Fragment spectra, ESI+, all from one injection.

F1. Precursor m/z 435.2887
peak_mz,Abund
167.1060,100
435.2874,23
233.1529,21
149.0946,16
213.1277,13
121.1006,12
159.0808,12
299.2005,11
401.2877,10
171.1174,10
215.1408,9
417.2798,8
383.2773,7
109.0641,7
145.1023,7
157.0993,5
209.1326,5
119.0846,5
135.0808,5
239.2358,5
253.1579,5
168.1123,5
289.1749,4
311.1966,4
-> Ion formula C29H39O3+; adduct and structure open. Confidence 0.99. RT = 7.7 min.
Annotated peaks: 109.0641 = C7H9O+; 119.0846 = C9H11+; 135.0808 = C9H11O+; 159.0808 = C11H11O+; 167.1060 = C10H15O2+; 209.1326 = C16H17+; 213.1277 = C15H17O+; 233.1529 = C15H21O2+; 239.2358 = C16H31O+ (C13H8O2 lost); 253.1579 = C18H21O+ (C11H18O2 lost); 299.2005 = C20H27O2+ (C9H12O lost); 435.2874 = C29H39O3+ precursor

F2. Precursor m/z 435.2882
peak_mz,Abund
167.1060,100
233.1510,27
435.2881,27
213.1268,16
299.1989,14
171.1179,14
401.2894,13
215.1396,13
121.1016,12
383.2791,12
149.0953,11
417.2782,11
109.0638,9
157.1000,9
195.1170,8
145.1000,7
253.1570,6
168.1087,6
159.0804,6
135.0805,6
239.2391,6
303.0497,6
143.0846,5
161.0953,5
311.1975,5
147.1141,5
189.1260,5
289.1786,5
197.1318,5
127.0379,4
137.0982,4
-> Ion formula C29H39O3+; adduct and structure open. Confidence 0.99. RT = 7.7 min.
Annotated peaks: 109.0638 = C7H9O+; 127.0379 = C6H7O3+; 135.0805 = C9H11O+; 143.0846 = C11H11+; 145.1000 = C11H13+; 149.0953 = C10H13O+; 157.1000 = C12H13+; 159.0804 = C11H11O+; 161.0953 = C11H13O+; 167.1060 = C10H15O2+; 189.1260 = C13H17O+; 195.1170 = C15H15+; 197.1318 = C15H17+; 213.1268 = C15H17O+; 289.1786 = C18H25O3+ (C11H14 lost); 299.1989 = C20H27O2+ (C9H12O lost); 417.2782 = C29H37O2+ (H2O lost); 435.2881 = C29H39O3+ precursor

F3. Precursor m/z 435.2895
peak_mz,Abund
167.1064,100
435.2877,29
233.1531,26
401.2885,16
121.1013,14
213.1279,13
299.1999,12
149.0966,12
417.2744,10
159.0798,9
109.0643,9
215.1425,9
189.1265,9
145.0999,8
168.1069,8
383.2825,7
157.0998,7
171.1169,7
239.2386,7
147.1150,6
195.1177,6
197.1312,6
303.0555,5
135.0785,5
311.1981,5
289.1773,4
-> Ion formula C29H39O3+; adduct and structure open. Confidence 0.99. RT = 7.7 min.
Annotated peaks: 109.0643 = C7H9O+; 145.0999 = C11H13+; 149.0966 = C10H13O+; 157.0998 = C12H13+; 159.0798 = C11H11O+; 167.1064 = C10H15O2+; 171.1169 = C13H15+; 189.1265 = C13H17O+; 197.1312 = C15H17+; 215.1425 = C15H19O+; 233.1531 = C15H21O2+; 299.1999 = C20H27O2+ (C9H12O lost); 435.2877 = C29H39O3+ precursor

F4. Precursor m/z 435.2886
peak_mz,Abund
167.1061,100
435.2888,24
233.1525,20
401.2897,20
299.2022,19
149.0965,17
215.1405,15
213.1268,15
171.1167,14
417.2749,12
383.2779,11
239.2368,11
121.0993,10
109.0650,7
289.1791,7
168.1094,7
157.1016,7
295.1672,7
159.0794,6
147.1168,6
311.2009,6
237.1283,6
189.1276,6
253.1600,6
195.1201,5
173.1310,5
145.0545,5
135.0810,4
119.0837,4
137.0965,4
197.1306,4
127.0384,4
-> Ion formula C29H39O3+; adduct and structure open. Confidence 0.99. RT = 7.7 min.
Annotated peaks: 109.0650 = C7H9O+; 127.0384 = C6H7O3+; 135.0810 = C9H11O+; 137.0965 = C9H13O+; 147.1168 = C11H15+; 149.0965 = C10H13O+; 157.1016 = C12H13+; 159.0794 = C11H11O+; 167.1061 = C10H15O2+; 171.1167 = C13H15+; 189.1276 = C13H17O+; 213.1268 = C15H17O+; 233.1525 = C15H21O2+; 239.2368 = C16H31O+ (C13H8O2 lost); 289.1791 = C18H25O3+ (C11H14 lost); 311.2009 = C21H27O2+ (C8H12O lost); 435.2888 = C29H39O3+ precursor

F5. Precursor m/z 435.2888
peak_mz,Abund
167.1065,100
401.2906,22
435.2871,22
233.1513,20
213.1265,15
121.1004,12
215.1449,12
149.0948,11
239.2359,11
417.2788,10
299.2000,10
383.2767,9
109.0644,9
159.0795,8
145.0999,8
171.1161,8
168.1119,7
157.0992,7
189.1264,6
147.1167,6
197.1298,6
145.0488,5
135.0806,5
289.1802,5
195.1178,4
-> Ion formula C29H39O3+; adduct and structure open. Confidence 0.99. RT = 7.7 min.
Annotated peaks: 109.0644 = C7H9O+; 135.0806 = C9H11O+; 145.0999 = C11H13+; 147.1167 = C11H15+; 149.0948 = C10H13O+; 159.0795 = C11H11O+; 167.1065 = C10H15O2+; 171.1161 = C13H15+; 189.1264 = C13H17O+; 213.1265 = C15H17O+; 239.2359 = C16H31O+ (C13H8O2 lost); 289.1802 = C18H25O3+ (C11H14 lost); 299.2000 = C20H27O2+ (C9H12O lost); 417.2788 = C29H37O2+ (H2O lost); 435.2871 = C29H39O3+ precursor

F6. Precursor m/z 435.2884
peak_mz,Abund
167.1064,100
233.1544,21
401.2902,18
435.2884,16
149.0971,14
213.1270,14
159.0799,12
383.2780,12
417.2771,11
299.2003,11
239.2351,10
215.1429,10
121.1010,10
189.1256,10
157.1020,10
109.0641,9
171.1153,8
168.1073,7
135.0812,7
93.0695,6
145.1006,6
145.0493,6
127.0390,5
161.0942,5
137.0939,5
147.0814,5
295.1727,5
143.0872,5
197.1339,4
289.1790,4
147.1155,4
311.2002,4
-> Ion formula C29H39O3+; adduct and structure open. Confidence 0.99. RT = 7.7 min.
Annotated peaks: 93.0695 = C7H9+; 109.0641 = C7H9O+; 127.0390 = C6H7O3+; 145.1006 = C11H13+; 147.1155 = C11H15+; 159.0799 = C11H11O+; 167.1064 = C10H15O2+; 213.1270 = C15H17O+; 215.1429 = C15H19O+; 289.1790 = C18H25O3+ (C11H14 lost); 299.2003 = C20H27O2+ (C9H12O lost); 311.2002 = C21H27O2+ (C8H12O lost); 417.2771 = C29H37O2+ (H2O lost); 435.2884 = C29H39O3+ precursor

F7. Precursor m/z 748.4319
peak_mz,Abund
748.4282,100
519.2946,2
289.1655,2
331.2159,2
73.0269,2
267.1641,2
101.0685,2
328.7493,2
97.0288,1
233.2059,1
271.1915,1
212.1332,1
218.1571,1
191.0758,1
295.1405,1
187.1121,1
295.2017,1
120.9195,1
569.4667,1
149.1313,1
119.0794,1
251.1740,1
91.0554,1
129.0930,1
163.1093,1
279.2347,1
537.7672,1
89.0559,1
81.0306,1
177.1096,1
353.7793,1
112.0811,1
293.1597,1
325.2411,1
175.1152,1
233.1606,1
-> Not annotated. RT = 8.0 min

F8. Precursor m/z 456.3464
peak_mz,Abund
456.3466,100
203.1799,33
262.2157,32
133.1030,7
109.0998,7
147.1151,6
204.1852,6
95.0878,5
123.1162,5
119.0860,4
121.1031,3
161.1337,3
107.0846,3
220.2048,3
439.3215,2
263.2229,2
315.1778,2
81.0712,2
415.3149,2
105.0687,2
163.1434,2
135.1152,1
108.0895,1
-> Ion formula C29H46NO3+; adduct and structure open. Confidence 0.91. RT = 8.1 min.
Annotated peaks: 105.0687 = C8H9+; 107.0846 = C8H11+; 119.0860 = C9H11+; 203.1799 = C15H23+; 220.2048 = C15H26N+; 262.2157 = C17H28NO+ (C12H18O2 lost); 456.3466 = C29H46NO3+ precursor

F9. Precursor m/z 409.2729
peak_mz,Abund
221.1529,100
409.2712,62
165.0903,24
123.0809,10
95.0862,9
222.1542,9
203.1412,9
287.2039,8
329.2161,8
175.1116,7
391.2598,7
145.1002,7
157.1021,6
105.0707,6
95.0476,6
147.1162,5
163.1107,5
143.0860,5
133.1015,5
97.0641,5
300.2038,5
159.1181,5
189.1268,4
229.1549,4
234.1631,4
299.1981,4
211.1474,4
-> Ion formula C27H37O3+; adduct and structure open. Confidence 0.93. RT = 8.1 min.
Annotated peaks: 95.0862 = C7H11+; 97.0641 = C6H9O+; 123.0809 = C8H11O+; 143.0860 = C11H11+; 145.1002 = C11H13+; 147.1162 = C11H15+; 163.1107 = C11H15O+; 165.0903 = C10H13O2+; 175.1116 = C12H15O+; 189.1268 = C13H17O+; 211.1474 = C16H19+ (C11H18O3 lost); 221.1529 = C14H21O2+ (C13H16O lost); 409.2712 = C27H37O3+ precursor

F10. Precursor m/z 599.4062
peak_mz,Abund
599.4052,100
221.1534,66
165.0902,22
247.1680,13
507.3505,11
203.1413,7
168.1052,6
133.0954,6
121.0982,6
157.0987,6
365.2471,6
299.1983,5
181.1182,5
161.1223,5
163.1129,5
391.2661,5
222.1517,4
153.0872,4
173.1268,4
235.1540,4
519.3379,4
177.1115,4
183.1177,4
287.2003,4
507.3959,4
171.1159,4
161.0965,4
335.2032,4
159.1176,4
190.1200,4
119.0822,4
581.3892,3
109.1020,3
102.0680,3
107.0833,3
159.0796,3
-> No annotation. RT = 8.2 min

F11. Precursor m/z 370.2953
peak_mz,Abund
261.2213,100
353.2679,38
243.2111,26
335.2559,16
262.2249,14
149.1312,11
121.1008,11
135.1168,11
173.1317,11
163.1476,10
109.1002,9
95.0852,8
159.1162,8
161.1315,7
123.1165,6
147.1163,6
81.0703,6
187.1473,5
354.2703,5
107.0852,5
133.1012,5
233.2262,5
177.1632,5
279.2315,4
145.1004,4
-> Ion formula C21H40NO4+; adduct and structure open. Confidence 1.00. RT = 8.2 min.
Annotated peaks: 81.0703 = C6H9+; 95.0852 = C7H11+; 107.0852 = C8H11+; 109.1002 = C8H13+; 145.1004 = C11H13+; 147.1163 = C11H15+; 159.1162 = C12H15+; 163.1476 = C12H19+; 173.1317 = C13H17+ (C8H23NO4 lost); 177.1632 = C13H21+ (C8H19NO4 lost); 187.1473 = C14H19+ (C7H21NO4 lost); 233.2262 = C17H29+ (C4H11NO4 lost); 243.2111 = C18H27+ (C3H13NO4 lost); 261.2213 = C18H29O+ (C3H11NO3 lost); 279.2315 = C18H31O2+ (C3H9NO2 lost); 335.2559 = C21H35O3+ (H2O + NH3 lost); 353.2679 = C21H37O4+ (NH3 lost)

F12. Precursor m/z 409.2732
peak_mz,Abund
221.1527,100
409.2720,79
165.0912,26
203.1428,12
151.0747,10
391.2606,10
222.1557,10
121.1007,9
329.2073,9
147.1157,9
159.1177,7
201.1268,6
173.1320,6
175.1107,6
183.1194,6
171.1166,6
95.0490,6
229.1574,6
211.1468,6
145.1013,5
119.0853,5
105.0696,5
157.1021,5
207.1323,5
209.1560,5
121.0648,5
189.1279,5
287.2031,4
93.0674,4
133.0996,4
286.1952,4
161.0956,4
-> Ion formula C27H37O3+; adduct and structure open. Confidence 0.93. RT = 8.2 min.
Annotated peaks: 95.0490 = C6H7O+; 105.0696 = C8H9+; 119.0853 = C9H11+; 121.0648 = C8H9O+; 145.1013 = C11H13+; 147.1157 = C11H15+; 151.0747 = C9H11O2+; 161.0956 = C11H13O+; 165.0912 = C10H13O2+; 171.1166 = C13H15+; 173.1320 = C13H17+; 175.1107 = C12H15O+; 189.1279 = C13H17O+; 201.1268 = C14H17O+; 203.1428 = C14H19O+; 211.1468 = C16H19+ (C11H18O3 lost); 221.1527 = C14H21O2+ (C13H16O lost); 229.1574 = C16H21O+ (C11H16O2 lost); 391.2606 = C27H35O2+ (H2O lost); 409.2720 = C27H37O3+ precursor

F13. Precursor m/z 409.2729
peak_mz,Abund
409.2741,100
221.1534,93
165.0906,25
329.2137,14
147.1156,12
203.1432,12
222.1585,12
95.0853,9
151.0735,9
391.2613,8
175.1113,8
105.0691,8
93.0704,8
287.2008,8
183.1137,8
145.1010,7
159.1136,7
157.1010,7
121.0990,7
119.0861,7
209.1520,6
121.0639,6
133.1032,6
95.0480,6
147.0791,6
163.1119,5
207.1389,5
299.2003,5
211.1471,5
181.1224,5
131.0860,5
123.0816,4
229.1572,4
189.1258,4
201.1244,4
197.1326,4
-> Ion formula C27H37O3+; adduct and structure open. Confidence 0.93. RT = 8.3 min.
Annotated peaks: 93.0704 = C7H9+; 95.0480 = C6H7O+; 95.0853 = C7H11+; 105.0691 = C8H9+; 119.0861 = C9H11+; 121.0639 = C8H9O+; 131.0860 = C10H11+; 145.1010 = C11H13+; 147.0791 = C10H11O+; 147.1156 = C11H15+; 157.1010 = C12H13+; 163.1119 = C11H15O+; 165.0906 = C10H13O2+; 175.1113 = C12H15O+; 181.1224 = C11H17O2+; 197.1326 = C15H17+; 203.1432 = C14H19O+; 211.1471 = C16H19+ (C11H18O3 lost); 221.1534 = C14H21O2+ (C13H16O lost); 229.1572 = C16H21O+ (C11H16O2 lost); 287.2008 = C19H27O2+ (C8H10O lost); 299.2003 = C20H27O2+ (C7H10O lost); 391.2613 = C27H35O2+ (H2O lost); 409.2741 = C27H37O3+ precursor

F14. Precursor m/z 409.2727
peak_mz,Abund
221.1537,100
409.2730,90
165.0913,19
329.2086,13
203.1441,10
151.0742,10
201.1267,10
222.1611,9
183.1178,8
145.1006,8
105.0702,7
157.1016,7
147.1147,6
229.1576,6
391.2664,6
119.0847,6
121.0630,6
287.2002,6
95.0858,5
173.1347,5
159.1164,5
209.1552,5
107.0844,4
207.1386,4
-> Ion formula C27H37O3+; adduct and structure open. Confidence 0.93. RT = 8.3 min.
Annotated peaks: 95.0858 = C7H11+; 105.0702 = C8H9+; 107.0844 = C8H11+; 119.0847 = C9H11+; 145.1006 = C11H13+; 151.0742 = C9H11O2+; 157.1016 = C12H13+; 159.1164 = C12H15+; 165.0913 = C10H13O2+; 201.1267 = C14H17O+; 221.1537 = C14H21O2+ (C13H16O lost); 229.1576 = C16H21O+ (C11H16O2 lost); 287.2002 = C19H27O2+ (C8H10O lost); 409.2730 = C27H37O3+ precursor

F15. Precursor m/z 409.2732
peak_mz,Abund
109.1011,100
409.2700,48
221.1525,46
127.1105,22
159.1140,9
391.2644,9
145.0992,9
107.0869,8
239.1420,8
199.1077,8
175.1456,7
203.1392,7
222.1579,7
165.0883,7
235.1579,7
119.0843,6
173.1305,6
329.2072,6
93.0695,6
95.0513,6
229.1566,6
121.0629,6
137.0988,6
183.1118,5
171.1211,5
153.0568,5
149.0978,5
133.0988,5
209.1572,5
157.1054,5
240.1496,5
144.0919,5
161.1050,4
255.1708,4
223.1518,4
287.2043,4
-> Ion formula C27H37O3+; adduct and structure open. Confidence 0.95. RT = 8.5 min.
Annotated peaks: 93.0695 = C7H9+; 109.1011 = C8H13+; 119.0843 = C9H11+; 127.1105 = C8H15O+; 221.1525 = C14H21O2+ (C13H16O lost); 239.1420 = C17H19O+ (C10H18O2 lost); 409.2700 = C27H37O3+ precursor

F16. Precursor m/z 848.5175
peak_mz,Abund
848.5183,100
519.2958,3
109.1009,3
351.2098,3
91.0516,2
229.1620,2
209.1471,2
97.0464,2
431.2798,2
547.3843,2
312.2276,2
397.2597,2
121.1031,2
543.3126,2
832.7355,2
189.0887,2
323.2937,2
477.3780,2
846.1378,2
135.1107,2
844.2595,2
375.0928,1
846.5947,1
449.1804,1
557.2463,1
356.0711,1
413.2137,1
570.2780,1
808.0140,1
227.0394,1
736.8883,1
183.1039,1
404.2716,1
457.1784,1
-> Not annotated. RT = 8.6 min

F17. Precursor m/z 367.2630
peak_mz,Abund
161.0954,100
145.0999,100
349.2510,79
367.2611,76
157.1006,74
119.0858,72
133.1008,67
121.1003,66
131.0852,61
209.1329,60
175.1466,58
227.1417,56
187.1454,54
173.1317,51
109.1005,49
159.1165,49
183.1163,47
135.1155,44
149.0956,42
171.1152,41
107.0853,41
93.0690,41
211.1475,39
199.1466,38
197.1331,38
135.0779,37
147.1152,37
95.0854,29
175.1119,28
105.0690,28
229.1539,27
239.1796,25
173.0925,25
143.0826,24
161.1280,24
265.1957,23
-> Ion formula C25H35O2+; adduct and structure open. Confidence 0.99. RT = 8.7 min.
Ranked candidates: CC(C=O)=CC=CC=C(C)C=CC=C(C)C=CC1C(C)=CC(O)CC1(C)C as [M+H]+ (19%); CC(C=O)=CC=CC=C(C)C=CC=C(C)C=CC1(O)C(C)(C)CCCC1(C)O as [M+H-H2O]+ (8%); none of these (73%)
Annotated peaks: 93.0690 = C7H9+; 95.0854 = C7H11+; 105.0690 = C8H9+; 107.0853 = C8H11+; 109.1005 = C8H13+; 119.0858 = C9H11+; 131.0852 = C10H11+; 145.0999 = C11H13+; 149.0956 = C10H13O+; 157.1006 = C12H13+; 159.1165 = C12H15+; 161.0954 = C11H13O+; 173.1317 = C13H17+ (C12H18O2 lost); 175.1119 = C12H15O+ (C13H20O lost); 183.1163 = C14H15+ (C11H20O2 lost); 209.1329 = C16H17+ (C9H18O2 lost); 211.1475 = C16H19+ (C9H16O2 lost); 227.1417 = C16H19O+ (C9H16O lost); 239.1796 = C18H23+ (C7H12O2 lost); 349.2510 = C25H33O+ (H2O lost); 367.2611 = C25H35O2+ precursor

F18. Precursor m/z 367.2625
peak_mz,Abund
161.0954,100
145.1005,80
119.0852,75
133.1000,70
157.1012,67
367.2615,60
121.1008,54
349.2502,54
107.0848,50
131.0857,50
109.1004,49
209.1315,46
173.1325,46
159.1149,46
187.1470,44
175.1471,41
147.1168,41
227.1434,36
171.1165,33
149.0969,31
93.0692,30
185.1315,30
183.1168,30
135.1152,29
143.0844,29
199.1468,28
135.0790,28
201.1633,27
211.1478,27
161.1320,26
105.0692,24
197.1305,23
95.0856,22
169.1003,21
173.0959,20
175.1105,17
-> Ion formula C25H35O2+; adduct and structure open. Confidence 0.99. RT = 8.7 min.
Ranked candidates: CC(C=O)=CC=CC=C(C)C=CC=C(C)C=CC1C(C)=CC(O)CC1(C)C as [M+H]+ (19%); CC(C=O)=CC=CC=C(C)C=CC=C(C)C=CC1(O)C(C)(C)CCCC1(C)O as [M+H-H2O]+ (8%); none of these (73%)
Annotated peaks: 93.0692 = C7H9+; 95.0856 = C7H11+; 105.0692 = C8H9+; 107.0848 = C8H11+; 109.1004 = C8H13+; 119.0852 = C9H11+; 131.0857 = C10H11+; 143.0844 = C11H11+; 145.1005 = C11H13+; 147.1168 = C11H15+; 157.1012 = C12H13+; 161.0954 = C11H13O+; 169.1003 = C13H13+ (C12H22O2 lost); 171.1165 = C13H15+ (C12H20O2 lost); 173.0959 = C12H13O+ (C13H22O lost); 173.1325 = C13H17+ (C12H18O2 lost); 175.1105 = C12H15O+ (C13H20O lost); 175.1471 = C13H19+ (C12H16O2 lost); 183.1168 = C14H15+ (C11H20O2 lost); 185.1315 = C14H17+ (C11H18O2 lost); 187.1470 = C14H19+ (C11H16O2 lost); 199.1468 = C15H19+ (C10H16O2 lost); 201.1633 = C15H21+ (C10H14O2 lost); 209.1315 = C16H17+ (C9H18O2 lost); 211.1478 = C16H19+ (C9H16O2 lost); 227.1434 = C16H19O+ (C9H16O lost); 367.2615 = C25H35O2+ precursor

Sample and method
Organism or sample type: Euphorbia hirta
Mass spectrometer: Maxis II q-TOF
Study design: Untargeted LC-MS/MS profiling of various Euphorbia species and plant parts (stems, trunks, pools) with QC and solvent blank runs. The design compares species, with no intervention.
Preparation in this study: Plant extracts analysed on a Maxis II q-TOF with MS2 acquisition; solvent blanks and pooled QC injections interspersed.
Project: Various plant parts
Tags: Euphorbia, LC-MS
